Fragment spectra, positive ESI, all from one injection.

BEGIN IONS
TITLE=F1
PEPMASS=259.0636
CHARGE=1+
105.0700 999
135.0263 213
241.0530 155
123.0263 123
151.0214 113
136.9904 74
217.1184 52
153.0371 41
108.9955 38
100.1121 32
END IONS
Likely formula C11H14O5S ([M+H]+, ion C11H15O5S+). Likely class: Benzene and substituted derivatives. It comes off at 2.9 min.
Peak assignments: m/z 105.0700 C8H9+; m/z 123.0263 C7H7S+; m/z 135.0263 C8H7S+; m/z 136.9904 C3H5O4S+; m/z 151.0214 C8H7OS+; m/z 153.0371 C8H9OS+; m/z 241.0530 C11H13O4S+ loss of H2O

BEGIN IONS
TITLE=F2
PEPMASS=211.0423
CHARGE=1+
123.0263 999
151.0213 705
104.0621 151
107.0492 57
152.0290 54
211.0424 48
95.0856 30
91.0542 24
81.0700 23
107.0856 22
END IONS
Composition C10H11O3S+; not identified further. It comes off at 3.0 min.
Peak assignments: m/z 104.0621 C8H8+•; m/z 107.0492 C7H7O+; m/z 123.0263 C7H7S+ loss of C3H4O3; m/z 151.0213 C8H7OS+ loss of C2H4O2; m/z 211.0424 precursor

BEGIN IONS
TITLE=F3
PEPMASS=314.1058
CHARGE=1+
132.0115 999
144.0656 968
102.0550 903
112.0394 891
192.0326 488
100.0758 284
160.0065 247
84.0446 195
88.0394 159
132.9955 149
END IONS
Likely formula C14H19NO5S ([M+H]+, ion C14H20NO5S+). Likely class: Carboxylic acids and derivatives. It comes off at 4.0 min.
Peak assignments: m/z 84.0446 C4H6NO+; m/z 88.0394 C3H6NO2+; m/z 100.0758 C5H10NO+; m/z 102.0550 C4H8NO2+; m/z 112.0394 C5H6NO2+; m/z 132.0115 C4H6NO2S+; m/z 132.9955 C4H5O3S+; m/z 144.0656 C6H10NO3+; m/z 160.0065 C5H6NO3S+; m/z 192.0326 C6H10NO4S+

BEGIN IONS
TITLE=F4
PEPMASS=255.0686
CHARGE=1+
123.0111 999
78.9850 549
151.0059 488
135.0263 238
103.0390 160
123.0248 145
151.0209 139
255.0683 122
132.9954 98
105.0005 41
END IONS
Composition C12H15O4S+; not identified further. This ion alone may not settle the call. It comes off at 4.0 min.
Peak assignments: m/z 78.9850 CH3O2S+; m/z 103.0390 C4H7O3+; m/z 105.0005 C3H5O2S+; m/z 123.0111 C3H7O3S+; m/z 132.9954 C4H5O3S+; m/z 135.0263 C8H7S+; m/z 151.0059 C4H7O4S+; m/z 151.0209 C8H7OS+; m/z 255.0683 precursor

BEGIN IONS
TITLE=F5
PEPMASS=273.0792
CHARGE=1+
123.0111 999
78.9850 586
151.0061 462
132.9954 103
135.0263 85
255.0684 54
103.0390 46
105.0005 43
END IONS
Likely formula C12H16O5S ([M+H]+, ion C12H17O5S+). It comes off at 4.0 min.
Peak assignments: m/z 78.9850 CH3O2S+; m/z 103.0390 C4H7O3+; m/z 105.0005 C3H5O2S+; m/z 123.0111 C3H7O3S+; m/z 132.9954 C4H5O3S+; m/z 135.0263 C8H7S+; m/z 151.0061 C4H7O4S+; m/z 255.0684 C12H15O4S+ loss of H2O

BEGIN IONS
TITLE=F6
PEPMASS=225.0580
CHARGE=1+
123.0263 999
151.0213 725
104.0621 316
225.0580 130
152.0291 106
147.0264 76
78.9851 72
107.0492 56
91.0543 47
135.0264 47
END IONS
Composition C11H13O3S+; not identified further. It comes off at 4.3 min.
Peak assignments: m/z 78.9851 CH3O2S+; m/z 91.0543 C7H7+; m/z 104.0621 C8H8+•; m/z 107.0492 C7H7O+; m/z 123.0263 C7H7S+; m/z 135.0264 C8H7S+ loss of C3H6O3; m/z 147.0264 C9H7S+ loss of C2H6O3; m/z 151.0213 C8H7OS+ loss of C3H6O2; m/z 152.0291 C8H8OS+•; m/z 225.0580 precursor

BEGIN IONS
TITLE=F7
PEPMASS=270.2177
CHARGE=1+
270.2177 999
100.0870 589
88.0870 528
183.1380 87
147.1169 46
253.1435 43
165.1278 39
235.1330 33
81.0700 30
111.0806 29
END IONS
Likely formula C14H27N3O2 ([M+H]+, ion C14H28N3O2+). It comes off at 6.0 min.
Peak assignments: m/z 81.0700 C6H9+; m/z 88.0870 C3H10N3+; m/z 100.0870 C4H10N3+; m/z 111.0806 C7H11O+; m/z 147.1169 C11H15+; m/z 165.1278 C11H17O+; m/z 183.1380 C11H19O2+ loss of C3H9N3; m/z 270.2177 precursor

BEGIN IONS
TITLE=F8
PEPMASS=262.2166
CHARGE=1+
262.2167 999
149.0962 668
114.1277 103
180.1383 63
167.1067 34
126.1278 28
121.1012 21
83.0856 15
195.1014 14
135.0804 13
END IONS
Composition C17H28NO+; not identified further. It comes off at 6.4 min.
Peak assignments: m/z 114.1277 C7H16N+; m/z 126.1278 C8H16N+; m/z 149.0962 C10H13O+; m/z 180.1383 C11H18NO+ loss of C6H10; m/z 262.2167 precursor

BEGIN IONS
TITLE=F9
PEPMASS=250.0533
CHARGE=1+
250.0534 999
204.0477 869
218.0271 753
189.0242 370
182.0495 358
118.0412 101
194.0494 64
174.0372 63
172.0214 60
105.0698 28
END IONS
Tentative composition C12H12NO3S+. It comes off at 7.2 min.
Peak assignments: m/z 118.0412 C8H6O+•; m/z 172.0214 C10H6NS+ loss of C2H6O3; m/z 174.0372 C10H8NS+ loss of C2H4O3; m/z 189.0242 C10H7NOS+•; m/z 204.0477 C11H10NOS+ loss of CH2O2; m/z 218.0271 C11H8NO2S+ loss of CH4O; m/z 250.0534 precursor

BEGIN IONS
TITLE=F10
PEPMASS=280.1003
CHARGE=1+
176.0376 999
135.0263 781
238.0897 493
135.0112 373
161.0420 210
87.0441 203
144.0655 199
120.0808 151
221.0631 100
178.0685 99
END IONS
Likely formula C14H17NO3S ([M+H]+, ion C14H18NO3S+). Likely class: Carboxylic acids and derivatives. It comes off at 7.4 min.
Peak assignments: m/z 87.0441 C4H7O2+; m/z 120.0808 C8H10N+; m/z 135.0112 C4H7O3S+; m/z 135.0263 C8H7S+; m/z 144.0655 C6H10NO3+; m/z 161.0420 C10H9S+; m/z 176.0376 C6H10NO3S+; m/z 178.0685 C10H12NS+; m/z 221.0631 C12H13O2S+ loss of C2H5NO; m/z 238.0897 C12H16NO2S+ loss of C2H2O

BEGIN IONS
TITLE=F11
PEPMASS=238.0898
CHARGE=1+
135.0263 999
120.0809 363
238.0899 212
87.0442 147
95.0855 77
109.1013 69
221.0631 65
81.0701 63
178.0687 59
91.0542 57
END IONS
Composition C12H16NO2S+; not identified further. Likely class: Carboxylic acids and derivatives. It comes off at 7.4 min.
Peak assignments: m/z 81.0701 C6H9+; m/z 87.0442 C4H7O2+; m/z 91.0542 C7H7+; m/z 95.0855 C7H11+; m/z 109.1013 C8H13+; m/z 120.0809 C8H10N+; m/z 135.0263 C8H7S+; m/z 178.0687 C10H12NS+ loss of C2H4O2; m/z 221.0631 C12H13O2S+ loss of NH3; m/z 238.0899 precursor

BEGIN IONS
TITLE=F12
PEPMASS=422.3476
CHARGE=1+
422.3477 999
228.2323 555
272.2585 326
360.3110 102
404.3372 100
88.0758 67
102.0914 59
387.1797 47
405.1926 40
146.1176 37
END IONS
Likely formula C22H47NO6 ([M+H]+, ion C22H48NO6+). It comes off at 7.5 min.
Peak assignments: m/z 88.0758 C4H10NO+; m/z 102.0914 C5H12NO+; m/z 146.1176 C7H16NO2+; m/z 228.2323 C14H30NO+; m/z 272.2585 C16H34NO2+; m/z 360.3110 C20H42NO4+ loss of C2H6O2; m/z 404.3372 C22H46NO5+ loss of H2O; m/z 422.3477 precursor

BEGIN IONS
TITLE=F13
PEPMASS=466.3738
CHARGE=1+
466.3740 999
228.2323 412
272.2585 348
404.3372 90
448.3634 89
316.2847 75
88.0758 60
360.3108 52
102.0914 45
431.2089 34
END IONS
Tentative composition C24H52NO7+. It comes off at 7.6 min.
Peak assignments: m/z 88.0758 C4H10NO+; m/z 102.0914 C5H12NO+; m/z 228.2323 C14H30NO+; m/z 272.2585 C16H34NO2+; m/z 316.2847 C18H38NO3+; m/z 360.3108 C20H42NO4+; m/z 404.3372 C22H46NO5+ loss of C2H6O2; m/z 448.3634 C24H50NO6+ loss of H2O; m/z 466.3740 precursor

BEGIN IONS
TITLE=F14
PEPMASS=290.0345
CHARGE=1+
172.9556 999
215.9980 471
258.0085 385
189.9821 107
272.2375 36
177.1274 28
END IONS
Likely formula C12H13Cl2NO3 ([M+H]+, ion C12H14Cl2NO3+). Likely class: Benzene and substituted derivatives. It comes off at 7.7 min.
Chance of each structure for C12H13Cl2NO3 [M+H]+: methyl 3-[(2,4-dichlorobenzoyl)amino]butanoate, COC(=O)CC(C)NC(=O)c1ccc(Cl)cc1Cl: 11%; methyl 3-[(2,6-dichlorobenzoyl)amino]butanoate, COC(=O)CC(C)NC(=O)c1c(Cl)cccc1Cl: 9%; not listed: 80%
Peak assignments: m/z 172.9556 C7H3Cl2O+; m/z 189.9821 C7H6Cl2NO+; m/z 215.9980 C9H8Cl2NO+ loss of C3H6O2; m/z 258.0085 C11H10Cl2NO2+ loss of CH4O

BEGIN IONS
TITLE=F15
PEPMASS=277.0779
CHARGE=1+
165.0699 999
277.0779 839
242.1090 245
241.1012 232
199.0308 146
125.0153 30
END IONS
Composition C19H14Cl+; not identified further. It comes off at 7.8 min.
Peak assignments: m/z 165.0699 C13H9+; m/z 199.0308 C13H8Cl+ loss of C6H6; m/z 241.1012 C19H13+ loss of HCl; m/z 242.1090 C19H14+•; m/z 277.0779 precursor

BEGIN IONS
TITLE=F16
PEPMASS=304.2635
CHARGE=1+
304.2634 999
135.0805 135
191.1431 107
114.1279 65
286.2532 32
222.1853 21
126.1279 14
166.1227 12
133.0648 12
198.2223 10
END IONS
Likely formula C20H33NO ([M+H]+, ion C20H34NO+). It comes off at 8.0 min.
Peak assignments: m/z 114.1279 C7H16N+; m/z 126.1279 C8H16N+; m/z 133.0648 C9H9O+; m/z 135.0805 C9H11O+; m/z 166.1227 C10H16NO+; m/z 191.1431 C13H19O+; m/z 198.2223 C13H28N+; m/z 222.1853 C14H24NO+ loss of C6H10; m/z 286.2532 C20H32N+ loss of H2O; m/z 304.2634 precursor

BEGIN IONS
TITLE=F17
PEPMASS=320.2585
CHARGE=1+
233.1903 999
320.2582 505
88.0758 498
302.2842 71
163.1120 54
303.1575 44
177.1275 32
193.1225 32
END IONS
Likely formula C20H33NO2 ([M+H]+, ion C20H34NO2+). Likely class: Benzene and substituted derivatives. It comes off at 8.4 min.
Chance of each structure for C20H33NO2 [M+H]+: Cc1cc(C(C)(C)CC(C)(C)C)cc(CN2CCOCC2)c1O: 13%; not listed: 87%
Peak assignments: m/z 88.0758 C4H10NO+; m/z 163.1120 C11H15O+; m/z 233.1903 C16H25O+ loss of C4H9NO; m/z 320.2582 precursor

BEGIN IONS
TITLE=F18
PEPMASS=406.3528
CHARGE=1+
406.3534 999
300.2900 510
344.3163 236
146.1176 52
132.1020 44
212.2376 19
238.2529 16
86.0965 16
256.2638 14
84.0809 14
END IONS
Composition C22H48NO5+; not identified further. It comes off at 8.7 min.
Peak assignments: m/z 132.1020 C6H14NO2+; m/z 146.1176 C7H16NO2+; m/z 300.2900 C18H38NO2+; m/z 344.3163 C20H42NO3+ loss of C2H6O2; m/z 406.3534 precursor

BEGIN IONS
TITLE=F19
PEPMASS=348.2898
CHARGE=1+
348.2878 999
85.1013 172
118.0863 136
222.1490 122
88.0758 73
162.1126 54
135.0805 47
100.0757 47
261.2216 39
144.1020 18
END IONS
No confident match or formula. It comes off at 9.2 min.

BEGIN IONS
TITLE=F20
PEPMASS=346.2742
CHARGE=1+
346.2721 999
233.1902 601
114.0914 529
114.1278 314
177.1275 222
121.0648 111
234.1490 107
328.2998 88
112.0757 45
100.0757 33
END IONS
Composition C22H36NO2+; not identified further. It comes off at 9.4 min.
Peak assignments: m/z 100.0757 C5H10NO+; m/z 112.0757 C6H10NO+; m/z 114.0914 C6H12NO+; m/z 114.1278 C7H16N+; m/z 121.0648 C8H9O+; m/z 177.1275 C12H17O+; m/z 233.1902 C16H25O+; m/z 234.1490 C14H20NO2+; m/z 346.2721 precursor

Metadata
Source given for the study: environmental samples
Acquired on: Q Exactive
Study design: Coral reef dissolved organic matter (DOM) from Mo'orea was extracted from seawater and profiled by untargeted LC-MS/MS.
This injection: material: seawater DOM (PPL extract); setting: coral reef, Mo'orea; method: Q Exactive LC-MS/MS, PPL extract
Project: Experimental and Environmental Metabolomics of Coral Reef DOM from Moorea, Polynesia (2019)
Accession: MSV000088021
